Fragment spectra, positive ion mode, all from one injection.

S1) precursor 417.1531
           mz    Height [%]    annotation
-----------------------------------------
      95.0492           4.2      C6H7O+
     103.0542           4.0       C8H7+
     107.0491          15.7      C7H7O+
     117.0696           4.2       C9H9+
     121.0649           5.2
     123.0440          14.8     C7H7O2+
     131.0491           6.8      C9H7O+
     137.0599           6.5
     145.0647          11.8     C10H9O+
     155.0704          15.3    C8H11O3+
     163.0754           5.9   C10H11O2+
     167.0703         100.0    C9H11O3+
     168.0738           8.6
     173.0597          26.6    C11H9O2+
     174.0631           4.7
     181.0495          71.1     C9H9O4+
     182.0529           6.8
     183.0652          29.9    C9H11O4+
     191.0702          38.5   C11H11O3+
     192.0737           4.3
     195.0651           8.1   C10H11O4+
     205.0860           8.6   C12H13O3+
     217.0858           7.9   C13H13O3+
     233.0807          30.1   C13H13O4+
     234.0846           4.4
     245.0682          10.8
     246.0726          10.0
     247.0759           3.8
     263.0834           4.0
     264.0816           4.9
     339.1234           4.1   C20H19O5+
     367.1173           6.7   C21H19O6+
     369.1338           6.2   C21H21O6+
     387.1435          12.8   C21H23O7+
     399.1443           7.4   C22H23O7+
     417.1540          18.6 C22H25O8+ precursor
Ion formula C22H25O8+; adduct and structure open. Estimated probability 1.00. Elutes at 2.8 min.

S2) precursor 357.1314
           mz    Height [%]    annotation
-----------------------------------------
      55.0184          11.4      C3H3O+
     111.0439           5.1     C6H7O2+
     121.0647           4.9
     125.0597           8.1     C7H9O2+
     137.0597         100.0
     138.0630           9.9
     147.0440           8.2     C9H7O2+
     149.0598           6.4     C9H9O2+
     153.0546           7.4     C8H9O3+
     161.0597          13.9    C10H9O2+
     162.0676           9.0
     165.0547          13.6     C9H9O3+
     175.0753          18.5   C11H11O2+
     177.0546          18.1    C10H9O3+
     185.0595           7.2    C12H9O2+
     187.0753           5.9   C12H11O2+
     203.0701          36.4   C12H11O3+
     215.0702          18.0   C13H11O3+
     219.0806           6.6    C16H11O+
     247.0748           8.7   C17H11O2+
     249.0907          10.5   C17H13O2+
     261.0905           9.0   C18H13O2+
     267.1007           5.7   C17H15O3+
     277.0853          19.1   C18H13O3+
     278.0908           6.9
     279.1006           8.6   C18H15O3+
     289.0851          14.0   C19H13O3+
     294.0879           7.6
     295.0946           6.4
     307.0955          23.8   C19H15O4+
     308.0996           6.1
     309.1109          16.2   C19H17O4+
     321.1100          12.8
     327.1221          14.2   C19H19O5+
     339.1222           7.2   C20H19O5+
     357.1317          10.3 C20H21O6+ precursor
Ion formula C20H21O6+; adduct and structure open. Estimated probability 1.00. Elutes at 2.7 min.
Possible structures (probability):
  Balanophonin, COc1cc(C2Oc3c(OC)cc(C=CC=O)cc3C2CO)ccc1O as [M+H]+ (17%)
  Erythro-Guaiacylglycerol-beta-coniferyl aldehyde ether, COc1cc(C(O)C(CO)Oc2ccc(C=CC=O)cc2OC)ccc1O as [M+H-H2O]+ (4%)
  Pluviatilol, COc1cc(C2OCC3C(c4ccc5c(c4)OCO5)OCC23)ccc1O as [M+H]+ (3%)
  none of these (76%)

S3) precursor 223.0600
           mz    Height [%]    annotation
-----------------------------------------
      58.0656           1.5
      79.0544           0.9       C6H7+
      83.0492           1.7      C5H7O+
      91.0543           1.3       C7H7+
      93.0699           2.4       C7H9+
      95.0493           0.8      C6H7O+
      95.0855           1.5
     107.0491           5.3      C7H7O+
     111.0805           1.3
     119.0494           1.6      C8H7O+
     121.0648           2.6
     135.0441           2.5     C8H7O2+
     145.0654           0.8     C10H9O+
     145.1011           1.3
     147.1167           0.9
     159.0801           0.9
     159.1169           0.8
     162.0311           2.9    C9H6O3+•
     163.0391           8.6     C9H7O3+
     164.0426           0.8
     165.0551           2.2     C9H9O3+
     165.0914           1.2
     177.0912           0.8
     178.1218           0.8
     179.0342           1.1     C9H7O4+
     181.0499           1.1     C9H9O4+
     187.1121           0.8
     190.0260           9.1   C10H6O4+•
     191.0318           1.9
     195.0649           1.1   C10H11O4+
     205.0855           1.1
     205.1216           1.5
     207.0287           1.9    C10H7O5+
     208.0366          10.1   C10H8O5+•
     209.0407           1.2
     223.0602         100.0 C11H11O5+ precursor
Ion formula C11H11O5+; adduct and structure open. Estimated probability 1.00. Elutes at 2.5 min.

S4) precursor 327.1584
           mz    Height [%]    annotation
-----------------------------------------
      59.0496           2.0
     103.0542           4.2       C8H7+
     105.0699           3.6
     107.0492           2.6
     109.0649           2.6
     121.0648           6.3
     131.0491          12.9      C9H7O+
     133.0648          36.9      C9H9O+
     134.0681           2.6
     135.0805           8.5     C9H11O+
     137.0597         100.0
     138.0631           7.7
     145.0647           6.6     C10H9O+
     147.0805           3.0
     149.0597           3.0
     151.0754          16.0    C9H11O2+
     157.0649           2.6
     163.0754          72.2   C10H11O2+
     164.0787           7.8
     175.0753           4.1   C11H11O2+
     177.0913           2.1
     189.0908           3.1
     203.1066           2.9
     225.0911           2.8
     235.1123           2.4
     263.1056           4.7   C18H15O2+
     295.1321          11.6   C19H19O3+
     296.1352           2.7
     327.1582           8.8 C20H23O4+ precursor
Ion formula C20H23O4+; adduct and structure open. Estimated probability 1.00. Elutes at 2.9 min.
Possible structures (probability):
  Secoisolariciresinol, COc1cc(CC(CO)C(CO)Cc2ccc(O)c(OC)c2)ccc1O as [M+H-2H2O]+ (30%)
  COc1ccc2c(c1)CC(C1COc3ccc(OC)cc3C1)CO2 as [M+H]+ (3%)
  none of these (67%)

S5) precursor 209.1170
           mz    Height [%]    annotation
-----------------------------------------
      55.0183          28.1      C3H3O+
      67.0546          71.7       C5H7+
      79.0544          43.5       C6H7+
      81.0336         100.0      C5H5O+
      81.0700          52.0       C6H9+
      83.0492          32.0      C5H7O+
      91.0542          30.8       C7H7+
      93.0699          45.8       C7H9+
      95.0491          31.9      C6H7O+
      95.0855          11.6      C7H11+
      97.0648          17.9      C6H9O+
     105.0698          10.4       C8H9+
     106.0413          17.8     C7H6O+•
     107.0491          56.2      C7H7O+
     107.0855          27.0      C8H11+
     109.0648          14.3      C7H9O+
     111.0440          37.6     C6H7O2+
     111.0804          12.5     C7H11O+
     117.0698          22.0       C9H9+
     119.0855          16.5      C9H11+
     121.0648          35.7
     121.1011          53.1      C9H13+
     125.0597           9.9     C7H9O2+
     131.0491          11.2      C9H7O+
     131.0854          20.6     C10H11+
     135.1167          35.7     C10H15+
     145.0648          20.9     C10H9O+
     145.1011          54.1     C11H13+
     149.0597          38.8     C9H9O2+
     149.0961          15.3    C10H13O+
     153.1273          14.6    C10H17O+
     155.0854          27.6     C12H11+
     163.1117          41.6    C11H15O+
     173.0961          44.4    C12H13O+
     177.0546          20.7
     191.1065          17.2   C12H15O2+
Ion formula C12H17O3+; adduct and structure open. Estimated probability 1.00. Elutes at 2.9 min.

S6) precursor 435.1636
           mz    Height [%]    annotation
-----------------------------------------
     107.0491          16.6      C7H7O+
     121.0648           3.2
     145.0646           4.5     C10H9O+
     157.0647           3.5
     159.0806           3.0
     161.0597           5.6    C10H9O2+
     167.0703         100.0    C9H11O3+
     168.0736           9.4
     173.0595           4.5    C11H9O2+
     175.0752           3.4
     177.0549           3.1
     181.0495          96.2     C9H9O4+
     182.0530           8.9
     187.0753          10.0   C12H11O2+
     189.0545           3.9
     189.0908           5.6   C12H13O2+
     191.1066           2.8
     195.0652           3.2
     201.0544           7.6    C12H9O3+
     205.0859           6.8   C12H13O3+
     218.0575           3.2
     219.1011           4.0   C13H15O3+
     221.0807           8.9   C12H13O4+
     233.0807          44.7   C13H13O4+
     234.0841           6.6
     235.0963           6.4   C13H15O4+
     245.0809           3.4
     251.0902           3.8
     263.0915           7.0   C14H15O5+
     355.1179           3.5
     360.1566           3.1
     367.1174           2.9
     387.1438           5.8   C21H23O7+
     399.1436           3.5
     417.1543          18.1   C22H25O8+
     418.1575           4.7
C22H27O9+; most likely C22H26O9 as [M+H]+. No structure assigned. Estimated probability 0.99. Elutes at 2.9 min.
Possible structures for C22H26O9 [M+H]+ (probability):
  Ciwujiatone, COc1cc(C(=O)C2COC(c3cc(OC)c(O)c(OC)c3)C2CO)cc(OC)c1O (45%)
  COc1cc(C2OCC3C2COC3(O)c2cc(OC)c(O)c(OC)c2)cc(OC)c1O (in silico) (3%)
  none of these (52%)

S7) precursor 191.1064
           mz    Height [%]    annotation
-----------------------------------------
      67.0545          10.6       C5H7+
      79.0544           9.6       C6H7+
      81.0700           8.4       C6H9+
      91.0542          13.4       C7H7+
      93.0701           8.2       C7H9+
      95.0491          14.1      C6H7O+
      97.0648          12.2      C6H9O+
     103.0543           8.2       C8H7+
     105.0699          10.1       C8H9+
     107.0491          48.5      C7H7O+
     107.0855          11.8      C8H11+
     117.0699          10.3       C9H9+
     119.0855           8.0      C9H11+
     121.0648           7.6
     121.1012          15.6      C9H13+
     129.0701          11.0      C10H9+
     131.0491          22.3      C9H7O+
     131.0855          32.7     C10H11+
     133.0648           6.5      C9H9O+
     133.1010          11.9     C10H13+
     135.1168           9.7     C10H15+
     139.9818           7.5
     145.0647          13.5     C10H9O+
     145.1011          47.1     C11H13+
     146.0588           6.5
     149.0963          10.6    C10H13O+
     155.0856          16.9     C12H11+
     163.0752          13.8   C10H11O2+
     163.1117          47.6    C11H15O+
     164.1158           6.5
     167.9770          14.0
     173.0602           6.3
     173.0961          73.7    C12H13O+
     174.0999           8.7
     176.0467           8.9
     191.1064         100.0 C12H15O2+ precursor
Ion formula C12H15O2+; adduct and structure open. Estimated probability 1.00. Elutes at 2.9 min.

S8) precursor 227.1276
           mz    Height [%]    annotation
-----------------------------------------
      55.0547          11.1       C4H7+
      67.0546          13.9       C5H7+
      69.0338           3.4      C4H5O+
      69.0702           2.8       C5H9+
      79.0544           8.5       C6H7+
      81.0700           6.9       C6H9+
      83.0856           8.6      C6H11+
      93.0698           6.2       C7H9+
      97.1012          34.5      C7H13+
      98.1045           2.6
      99.0441           2.7     C5H7O2+
      99.0804           2.5     C6H11O+
     107.0854          14.0      C8H11+
     109.1011           8.8      C8H13+
     121.0647           4.7
     123.0801           2.7     C8H11O+
     125.0960          49.1     C8H13O+
     126.0995           4.5
     133.1009           2.7     C10H13+
     135.0439           5.1
     135.0804           7.0     C9H11O+
     143.1066           2.4    C8H15O2+
     149.0598           5.2     C9H9O2+
     151.1118           3.0    C10H15O+
     153.0546           6.2     C8H9O3+
     153.0909           4.5    C9H13O2+
     167.0703          11.8    C9H11O3+
     171.1015           6.9    C9H15O3+
     177.0545           8.0
     189.1120          27.6    C9H17O4+
     190.1154           3.2
     191.1430           2.6
     195.0651           3.7
     209.0808           4.3
     209.1533           4.1
     227.1278         100.0 C12H19O4+ precursor
Ion formula C12H19O4+; adduct and structure open. Estimated probability 1.00. Elutes at 2.7 min.

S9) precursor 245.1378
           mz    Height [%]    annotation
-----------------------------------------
      67.0546           8.3       C5H7+
      69.0703          11.3       C5H9+
      71.0495           4.0      C4H7O+
      79.0544          16.1       C6H7+
      81.0701          15.6       C6H9+
      83.0493           3.6      C5H7O+
      89.0233           4.5     C3H5O3+
      91.0543          12.6       C7H7+
      93.0699          20.6       C7H9+
      95.0855          10.5      C7H11+
      97.0648           5.0      C6H9O+
     107.0490           6.9      C7H7O+
     107.0854          12.3      C8H11+
     111.1168          14.9      C8H15+
     119.0855           9.6      C9H11+
     121.0648           6.0
     121.1012          87.6      C9H13+
     122.1044           8.8
     125.0598           6.7     C7H9O2+
     131.0855           4.0     C10H11+
     135.1168          24.1     C10H15+
     139.0754           6.6    C8H11O2+
     139.1117          48.6     C9H15O+
     140.1150           5.0
     145.1012          16.1     C11H13+
     149.0962           4.2    C10H13O+
     163.1118          45.7    C11H15O+
     164.1156           5.7
     167.1068           3.8   C10H15O2+
     173.0960           4.3    C12H13O+
     181.1224          15.8   C11H17O2+
     185.1173           8.6   C10H17O3+
     191.1068           6.4   C12H15O2+
     227.1275          36.0   C12H19O4+
     228.1310           4.5
     245.1380         100.0 C12H21O5+ precursor
C12H21O5+; most likely C12H20O5 as [M+H]+. No structure assigned. Estimated probability 0.94. Elutes at 2.9 min.
Possible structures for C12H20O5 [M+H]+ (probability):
  Pandangolide 1a, CC1CCCCCC(O)C(=O)C(O)CC(=O)O1 (9%)
  6-[5-(carboxymethyl)oxolan-2-yl]hexanoic acid, O=C(O)CCCCCC1CCC(CC(=O)O)O1 (5%)
  O=C(O)CCCCCCCC1OC(=O)CC1O (3%)
  none of these (83%)

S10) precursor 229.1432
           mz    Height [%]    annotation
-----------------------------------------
      55.0547           2.3
      57.0340          12.3      C3H5O+
      59.0496           3.7
      67.0546          55.4       C5H7+
      68.0579           3.6
      71.0494           3.4
      81.0700           7.4       C6H9+
      83.0857           6.1      C6H11+
      85.0649           2.9
      91.0543           4.0       C7H7+
      93.0699           3.8
      95.0855           6.4      C7H11+
     103.0389           5.1     C4H7O3+
     109.1012         100.0      C8H13+
     110.1045           9.5
     111.0805           3.8
     119.0855           9.2      C9H11+
     137.0960           7.4     C9H13O+
     155.0708           3.3
     155.1066          11.7    C9H15O2+
     169.0860           4.7    C9H13O3+
     173.1172          29.7    C9H17O3+
     174.1204           3.0
     196.0685           7.5
     229.1433          42.7 C12H21O4+ precursor
C12H21O4+; most likely C12H20O4 as [M+H]+. No structure assigned. Estimated probability 0.95. Elutes at 2.8 min.

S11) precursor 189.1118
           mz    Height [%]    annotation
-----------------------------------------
      55.0183           2.4      C3H3O+
      55.0547          23.7       C4H7+
      67.0546           9.1       C5H7+
      69.0338           8.9      C4H5O+
      69.0702           4.6       C5H9+
      79.0544           6.1       C6H7+
      81.0700           8.1       C6H9+
      83.0492           2.6      C5H7O+
      83.0856          32.0      C6H11+
      84.0889           2.3
      93.0699           4.3       C7H9+
      97.1012         100.0      C7H13+
      98.1044           8.9
     107.0855          20.8      C8H11+
     108.0887           2.0
     111.0804           2.4     C7H11O+
     125.0960          98.9     C8H13O+
     126.0993           9.9
     135.0803           7.3     C9H11O+
     143.1066           5.1    C8H15O2+
     153.0910           6.0    C9H13O2+
     171.0439           2.1
     171.1014           7.4    C9H15O3+
     189.1120          37.7 C9H17O4+ precursor
[M+H]+, C9H16O4, O=C(O)CCCCCCCC(=O)O, Azelaic acid [level 2] In shorthand, FA 9:1;O2. Elutes at 2.8 min.

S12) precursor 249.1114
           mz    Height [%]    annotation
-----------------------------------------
     128.0620           2.0
     129.0699           8.1      C10H9+
     131.0491           6.4      C9H7O+
     131.0854          11.1     C10H11+
     133.0285           1.7     C8H5O2+
     133.0646           2.0      C9H9O+
     137.0598           2.6
     141.0697           2.2      C11H9+
     143.0854           3.6     C11H11+
     144.0569           2.1
     145.0652           2.2     C10H9O+
     146.0726           4.9   C10H10O+•
     153.0697           1.8      C12H9+
     157.0648           5.1     C11H9O+
     159.0805          23.9    C11H11O+
     160.0841           3.1
     161.0961           7.8    C11H13O+
     170.0719           2.5   C12H10O+•
     171.0803           5.5    C12H11O+
     173.0597           2.7    C11H9O2+
     175.0753           1.9   C11H11O2+
     187.0753          19.2   C12H11O2+
     188.0793           3.2
     189.0909          10.1   C12H13O2+
     190.0940           1.8
     193.0516           2.1
     199.0751           3.6   C13H11O2+
     202.0567           2.1
     204.0780           9.5  C12H12O3+•
     205.0835           2.5
     216.0781           3.8  C13H12O3+•
     219.1012           2.5   C13H15O3+
     221.1170           3.5   C13H17O3+
     231.1015           7.7   C14H15O3+
     235.0282           1.7
     249.1119         100.0 C14H17O4+ precursor
Ion formula C14H17O4+; adduct and structure open. Estimated probability 1.00. Elutes at 2.5 min.

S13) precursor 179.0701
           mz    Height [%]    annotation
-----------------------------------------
      55.0183          52.9      C3H3O+
      58.0656          11.3
      91.0542          14.0 C7H7+ benzyl/tropylium
     105.0698           5.5       C8H9+
     119.0491          87.9      C8H7O+
     119.0854           3.4
     120.0524           8.6
     121.0647           2.4
     133.0647           6.6      C9H9O+
     133.1010           2.7
     137.0600           2.7
     147.0440         100.0 C9H7O2+ coumaroyl acylium
     148.0473          10.7
     161.0597          14.1    C10H9O2+
     161.0960           2.9
     162.0633           2.0
     179.0703          27.4 C10H11O3+ precursor
[M+H]+, C10H10O3, COc1cc(C=CC=O)ccc1O, Coniferyl aldehyde [level 2] No standard was run, so an isomer is possible. Elutes at 2.9 min.

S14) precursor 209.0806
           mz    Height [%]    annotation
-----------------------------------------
      55.0183          83.5      C3H3O+
      56.0216           3.0
      91.0541           7.8 C7H7+ benzyl/tropylium
      93.0698          10.7       C7H9+
      95.0491           2.9
     103.0541          22.4       C8H7+
     106.0412           3.9
     107.0491           8.4      C7H7O+
     111.0440           2.7
     117.0333           8.8      C8H5O+
     119.0491           4.2      C8H7O+
     121.0646          34.1
     122.0679           3.2
     125.0595           3.9
     131.0490          19.8      C9H7O+
     135.0440           3.2
     145.0282          37.8     C9H5O2+
     146.0315           4.0
     147.0438           6.8 C9H7O2+ coumaroyl acylium
     148.0518           6.2
     149.0596          50.4     C9H9O2+
     150.0631           6.5
     153.0545          14.4 C8H9O3+ (*c1cc(OC)c(O)c(OC)c1)
     159.0438           3.2    C10H7O2+
     163.0388           5.3
     163.0752          12.6
     166.0623           5.6
     176.0466           5.1
     177.0544         100.0 C10H9O3+ feruloyl acylium
     178.0578          12.8
     181.0496           2.8
     181.0856          13.3
     191.0700          57.4   C11H11O3+
     192.0733           7.6
     194.0569           4.4
     209.0806          70.7 C11H13O4+ precursor
Level 2: Sinapaldehyde | C11H12O4 | [M+H]+ | COc1cc(C=CC=O)cc(OC)c1O. Elutes at 2.7 min.

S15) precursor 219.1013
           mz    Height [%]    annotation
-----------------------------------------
      71.0494           4.6      C4H7O+
     107.0854           2.3
     121.1012           3.5
     129.0698          12.3      C10H9+
     131.0492           2.6
     131.0855          20.0     C10H11+
     132.0885           2.2
     137.0594           2.6
     139.1117          14.4
     141.0698          12.5      C11H9+
     144.0570           2.1
     145.0648           2.6
     149.0960           3.4
     157.0648          13.5     C11H9O+
     158.0728           5.1
     159.0805          25.0    C11H11O+
     160.0521           2.5
     160.0845           3.2
     161.0961           3.1
     167.1068           2.3
     169.0646           9.7     C12H9O+
     170.0722           4.7
     174.0675          33.0  C11H10O2+•
     175.0749          13.1   C11H11O2+
     185.1171          19.2
     186.0674           8.2
     187.0737           2.1
     188.0830           2.6
     189.0909          90.1   C12H13O2+
     190.0945          14.1
     191.0701           2.1
     191.1067           7.5   C12H15O2+
     201.0545           2.2
     201.0908          33.5   C13H13O2+
     202.0945           5.1
     219.1015         100.0 C13H15O3+ precursor
Ion formula C13H15O3+; adduct and structure open. Estimated probability 1.00. Elutes at 2.6 min.

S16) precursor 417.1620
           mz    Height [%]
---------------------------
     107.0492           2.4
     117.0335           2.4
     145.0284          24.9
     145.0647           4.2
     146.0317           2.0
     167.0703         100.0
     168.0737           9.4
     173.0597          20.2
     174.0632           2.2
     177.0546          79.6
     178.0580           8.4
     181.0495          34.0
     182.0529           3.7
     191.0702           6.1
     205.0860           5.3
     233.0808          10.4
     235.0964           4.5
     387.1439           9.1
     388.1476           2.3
Not annotated. Elutes at 2.9 min.

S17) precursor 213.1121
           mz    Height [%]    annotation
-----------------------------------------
      55.0184           2.8
      55.0547           4.4       C4H7+
      67.0546           7.7       C5H7+
      69.0702           7.3       C5H9+
      71.0495          10.0      C4H7O+
      79.0544          11.2       C6H7+
      81.0700          19.1       C6H9+
      83.0856           4.8      C6H11+
      87.0441           2.9
      91.0542           3.6
      93.0699          24.8       C7H9+
      95.0855           5.6      C7H11+
      97.0648          19.3      C6H9O+
      97.1012           8.3      C7H13+
      99.0441           4.2     C5H7O2+
     105.0699           7.6       C8H9+
     107.0492           7.5      C7H7O+
     107.0856          15.6      C8H11+
     109.1012           5.0      C8H13+
     117.0699           4.0       C9H9+
     121.1012          39.8      C9H13+
     122.1044           4.0
     125.0598           2.8
     125.0961           7.7     C8H13O+
     131.0856          36.0     C10H11+
     132.0888           4.0
     135.0804           3.5
     149.0962         100.0    C10H13O+
     150.0995          11.8
     159.0805           3.5
     167.0704           4.9    C9H11O3+
     167.1067          12.5   C10H15O2+
     177.0910           8.8   C11H13O2+
     195.1013           6.9   C11H15O3+
     195.1381          10.8
     213.1122          84.9 C11H17O4+ precursor
C11H17O4+; most likely C11H16O4 as [M+H]+. No structure assigned. Estimated probability 0.82. Elutes at 2.9 min.

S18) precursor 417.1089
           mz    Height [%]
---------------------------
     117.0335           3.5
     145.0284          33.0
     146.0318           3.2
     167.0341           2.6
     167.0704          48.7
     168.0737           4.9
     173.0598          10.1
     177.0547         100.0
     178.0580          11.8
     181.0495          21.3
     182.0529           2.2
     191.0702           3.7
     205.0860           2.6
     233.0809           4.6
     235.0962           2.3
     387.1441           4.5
No annotation. Elutes at 2.9 min.

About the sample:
Species: Mus musculus
Acquired on: Q Exactive
Preparation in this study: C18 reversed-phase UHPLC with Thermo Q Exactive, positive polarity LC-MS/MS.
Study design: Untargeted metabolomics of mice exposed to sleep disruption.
Strain: C57BL/6N
Treatment: sleep disruption (group not specified)
Method: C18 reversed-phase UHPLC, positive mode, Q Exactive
Data set: ONR MouseStudy
